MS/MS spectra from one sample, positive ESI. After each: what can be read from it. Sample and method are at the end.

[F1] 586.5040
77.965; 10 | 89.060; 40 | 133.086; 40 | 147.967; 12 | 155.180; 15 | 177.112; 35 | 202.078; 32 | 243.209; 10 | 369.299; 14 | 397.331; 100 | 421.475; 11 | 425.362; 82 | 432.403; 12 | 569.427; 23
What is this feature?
Fragments: 425.362 C26H49O4+, 397.331 C24H45O4+, 369.299 C22H41O4+, 155.180 C11H23+. Tentative composition C34H68NO6+. Observed at 1127 s. CE 23.

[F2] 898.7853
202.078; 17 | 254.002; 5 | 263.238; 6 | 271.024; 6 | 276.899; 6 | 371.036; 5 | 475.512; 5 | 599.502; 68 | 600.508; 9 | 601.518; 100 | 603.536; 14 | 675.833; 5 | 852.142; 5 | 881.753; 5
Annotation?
[M+NH4]+ of TG 54:5, C57H100O6 (rule-based lipid annotation). Sum composition; the individual chains are not resolved. Observed at 1116 s. CE 23.

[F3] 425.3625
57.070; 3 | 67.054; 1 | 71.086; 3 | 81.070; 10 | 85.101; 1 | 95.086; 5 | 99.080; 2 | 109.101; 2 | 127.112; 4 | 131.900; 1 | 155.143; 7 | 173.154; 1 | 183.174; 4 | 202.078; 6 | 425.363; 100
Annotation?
Composition C26H49O4+; not identified further. May be an in-source fragment. Observed at 1127 s. CE 23.

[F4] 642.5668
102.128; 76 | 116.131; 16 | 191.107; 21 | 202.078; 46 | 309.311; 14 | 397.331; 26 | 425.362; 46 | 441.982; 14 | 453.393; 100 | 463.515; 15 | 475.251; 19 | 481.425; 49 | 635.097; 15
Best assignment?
Main product ions: 481.425 C30H57O4+, 453.393 C28H53O4+. Composition C38H76NO6+; not identified further. Class: Glycerolipids. Observed at 1127 s. CE 23.

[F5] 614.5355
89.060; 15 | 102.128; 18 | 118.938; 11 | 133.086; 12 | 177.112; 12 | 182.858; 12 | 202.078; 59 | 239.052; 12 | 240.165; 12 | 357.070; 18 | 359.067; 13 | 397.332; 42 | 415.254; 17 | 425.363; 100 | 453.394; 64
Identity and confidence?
Ion C36H72NO6+, likely [M+NH4]+ of C36H68O6; structure open. Class: Glycerolipids. Observed at 1128 s. CE 23.

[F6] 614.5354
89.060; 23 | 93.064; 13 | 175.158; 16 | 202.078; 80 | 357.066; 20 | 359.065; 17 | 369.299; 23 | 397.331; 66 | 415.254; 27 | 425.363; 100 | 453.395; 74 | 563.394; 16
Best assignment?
Ion C36H72NO6+, likely [M+NH4]+ of C36H68O6; structure open. Class: Glycerolipids. Observed at 1107 s. CE 23.

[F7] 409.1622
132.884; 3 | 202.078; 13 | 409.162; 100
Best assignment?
Composition C22H26NaO6+; not identified further. Another ion of the same compound would help confirm this. Observed at 1107 s. CE 23.

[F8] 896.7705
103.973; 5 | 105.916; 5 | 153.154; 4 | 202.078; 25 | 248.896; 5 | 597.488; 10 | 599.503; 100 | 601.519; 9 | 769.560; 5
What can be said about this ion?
Assigned ions: 601.519 C39H69O4+, 599.503 C39H67O4+, 597.488 C39H65O4+. Level 3: TG 54:6 | C57H98O6 | [M+NH4]+. Observed at 1120 s. CE 23.

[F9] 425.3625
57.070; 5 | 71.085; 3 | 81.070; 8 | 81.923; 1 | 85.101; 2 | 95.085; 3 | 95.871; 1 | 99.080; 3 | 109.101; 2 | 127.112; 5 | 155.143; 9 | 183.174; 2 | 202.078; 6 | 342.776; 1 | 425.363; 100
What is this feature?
Composition C26H49O4+; not identified further. May be an in-source fragment. Observed at 1116 s. CE 23.

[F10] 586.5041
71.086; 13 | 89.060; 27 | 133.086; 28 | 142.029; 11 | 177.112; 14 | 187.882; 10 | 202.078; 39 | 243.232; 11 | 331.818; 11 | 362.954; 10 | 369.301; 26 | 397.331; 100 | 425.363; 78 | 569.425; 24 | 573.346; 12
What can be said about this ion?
Tentative composition C34H68NO6+. Observed at 1106 s. CE 23.

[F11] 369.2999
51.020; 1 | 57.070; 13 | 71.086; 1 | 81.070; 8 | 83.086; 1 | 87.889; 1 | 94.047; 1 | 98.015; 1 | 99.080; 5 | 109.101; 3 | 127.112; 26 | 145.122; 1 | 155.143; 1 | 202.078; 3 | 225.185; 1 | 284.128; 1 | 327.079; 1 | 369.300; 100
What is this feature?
Main product ions: 127.112 C8H15O+, 81.070 C6H9+, 57.070 C4H9+. Composition C22H41O4+; not identified further. Class: Fatty Acyls. May be an in-source fragment. Observed at 1107 s. CE 23.

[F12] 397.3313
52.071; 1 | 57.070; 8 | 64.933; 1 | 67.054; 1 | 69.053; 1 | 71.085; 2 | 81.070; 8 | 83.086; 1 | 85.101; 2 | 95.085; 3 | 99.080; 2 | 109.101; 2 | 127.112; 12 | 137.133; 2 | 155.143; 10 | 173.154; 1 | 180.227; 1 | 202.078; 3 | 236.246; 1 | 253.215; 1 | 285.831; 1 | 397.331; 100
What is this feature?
Assigned ions: 155.143 C10H19O+, 127.112 C8H15O+. Composition C24H45O4+; not identified further. Class: Fatty Acyls. May be an in-source fragment. Observed at 1111 s. CE 23.

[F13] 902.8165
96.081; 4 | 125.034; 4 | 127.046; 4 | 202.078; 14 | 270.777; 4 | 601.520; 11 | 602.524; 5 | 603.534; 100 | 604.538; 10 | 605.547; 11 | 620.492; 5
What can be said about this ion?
[M+NH4]+ of TG 54:3, C57H104O6 (rule-based lipid annotation). Observed at 1126 s. CE 23.

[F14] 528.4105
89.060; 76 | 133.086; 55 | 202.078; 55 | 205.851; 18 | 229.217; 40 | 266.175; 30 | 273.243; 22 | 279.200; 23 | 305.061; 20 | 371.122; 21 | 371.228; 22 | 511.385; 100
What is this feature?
Composition C26H58NO9+; not identified further. Class: Organooxygen compounds. Observed at 1116 s. CE 23.

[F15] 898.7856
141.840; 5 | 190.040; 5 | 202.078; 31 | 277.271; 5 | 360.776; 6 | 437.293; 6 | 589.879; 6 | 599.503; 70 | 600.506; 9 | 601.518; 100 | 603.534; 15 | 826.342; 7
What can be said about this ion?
Assigned ions: 603.534 C39H71O4+, 601.518 C39H69O4+, 599.503 C39H67O4+. Ion C57H104NO6+, likely [M+NH4]+ of C57H100O6; structure open. Class: Glycerolipids. Observed at 1104 s. CE 23.

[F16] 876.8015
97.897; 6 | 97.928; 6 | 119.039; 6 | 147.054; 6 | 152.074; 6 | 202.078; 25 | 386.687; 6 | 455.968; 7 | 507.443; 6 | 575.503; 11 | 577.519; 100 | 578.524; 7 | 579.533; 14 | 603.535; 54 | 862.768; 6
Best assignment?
[M+NH4]+ of TG 52:2, C55H102O6 (rule-based lipid annotation). Observed at 1123 s. CE 23.

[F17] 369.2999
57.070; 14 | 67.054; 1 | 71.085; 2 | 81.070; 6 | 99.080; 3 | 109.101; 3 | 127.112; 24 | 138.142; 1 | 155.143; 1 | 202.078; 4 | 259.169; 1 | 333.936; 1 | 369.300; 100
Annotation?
Assigned ions: 127.112 C8H15O+, 81.070 C6H9+, 57.070 C4H9+. Composition C22H41O4+; not identified further. Class: Fatty Acyls. May be an in-source fragment. Observed at 1118 s. CE 23.

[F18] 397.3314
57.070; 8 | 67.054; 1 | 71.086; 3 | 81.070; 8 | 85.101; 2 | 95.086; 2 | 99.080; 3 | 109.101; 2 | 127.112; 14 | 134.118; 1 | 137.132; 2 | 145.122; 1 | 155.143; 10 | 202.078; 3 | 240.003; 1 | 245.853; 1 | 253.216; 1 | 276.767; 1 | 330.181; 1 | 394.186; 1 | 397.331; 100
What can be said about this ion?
Composition C24H45O4+; not identified further. Class: Fatty Acyls. May be an in-source fragment. Observed at 1122 s. CE 23.

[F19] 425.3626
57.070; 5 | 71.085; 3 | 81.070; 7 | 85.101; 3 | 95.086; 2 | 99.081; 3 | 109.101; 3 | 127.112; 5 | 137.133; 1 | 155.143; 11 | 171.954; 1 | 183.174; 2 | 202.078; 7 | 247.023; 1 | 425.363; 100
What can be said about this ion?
Composition C26H49O4+; not identified further. May be an in-source fragment. Observed at 1106 s. CE 23.

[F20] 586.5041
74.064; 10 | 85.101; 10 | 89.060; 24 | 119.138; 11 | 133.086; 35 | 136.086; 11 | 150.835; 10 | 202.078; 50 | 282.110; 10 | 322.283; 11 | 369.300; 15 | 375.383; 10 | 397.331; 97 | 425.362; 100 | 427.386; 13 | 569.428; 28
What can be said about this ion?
Tentative composition C34H68NO6+. Observed at 1117 s. CE 23.

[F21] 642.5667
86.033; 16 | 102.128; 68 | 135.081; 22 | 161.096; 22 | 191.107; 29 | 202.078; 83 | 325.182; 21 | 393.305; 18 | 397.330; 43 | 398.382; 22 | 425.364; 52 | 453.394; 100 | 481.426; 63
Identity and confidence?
Composition C38H76NO6+; not identified further. Class: Glycerolipids. Observed at 1117 s. CE 23.

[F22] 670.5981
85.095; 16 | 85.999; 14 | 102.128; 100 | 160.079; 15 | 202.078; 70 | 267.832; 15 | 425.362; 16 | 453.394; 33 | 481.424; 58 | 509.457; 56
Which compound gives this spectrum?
Peaks explained: 509.457 C32H61O4+, 481.424 C30H57O4+, 453.394 C28H53O4+, 425.362 C26H49O4+. Composition C40H80NO6+; not identified further. Class: Glycerolipids. Observed at 1114 s. CE 23.

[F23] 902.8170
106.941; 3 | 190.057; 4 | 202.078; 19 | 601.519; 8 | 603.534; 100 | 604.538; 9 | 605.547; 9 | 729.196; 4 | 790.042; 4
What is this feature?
Assigned ions: 603.534 C39H71O4+, 601.519 C39H69O4+. [M+NH4]+ of TG 54:3, C57H104O6 (rule-based lipid annotation). Observed at 1114 s. CE 23.

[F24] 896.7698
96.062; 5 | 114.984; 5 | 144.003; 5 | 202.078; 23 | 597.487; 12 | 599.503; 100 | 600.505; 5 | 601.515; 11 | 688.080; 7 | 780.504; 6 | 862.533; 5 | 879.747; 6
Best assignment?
Fragment formulas: 599.503 C39H67O4+, 597.487 C39H65O4+. [M+NH4]+ of TG 54:6, C57H98O6 (rule-based lipid annotation). Sum composition; the individual chains are not resolved. Observed at 1105 s. CE 23.

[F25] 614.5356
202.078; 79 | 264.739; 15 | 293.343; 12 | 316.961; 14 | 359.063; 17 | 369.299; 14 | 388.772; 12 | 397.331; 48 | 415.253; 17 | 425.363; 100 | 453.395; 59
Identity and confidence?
Ion C36H72NO6+, likely [M+NH4]+ of C36H68O6; structure open. Class: Glycerolipids. Observed at 1117 s. CE 23.

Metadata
Source: Homo sapiens
Acquired on: Thermo Orbitrap Exploris 240
Preparation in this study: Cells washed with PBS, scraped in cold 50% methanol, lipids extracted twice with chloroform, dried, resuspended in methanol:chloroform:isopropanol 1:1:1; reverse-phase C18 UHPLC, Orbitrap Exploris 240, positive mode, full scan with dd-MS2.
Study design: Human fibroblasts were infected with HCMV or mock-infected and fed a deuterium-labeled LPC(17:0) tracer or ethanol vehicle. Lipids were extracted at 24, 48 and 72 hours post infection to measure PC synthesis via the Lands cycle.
Treatment: HCMV infection (TB40/E-GFP)
Strain: HFF-hTERT fibroblasts
Material: cultured fibroblast cells
Time: 24 hours post infection
Data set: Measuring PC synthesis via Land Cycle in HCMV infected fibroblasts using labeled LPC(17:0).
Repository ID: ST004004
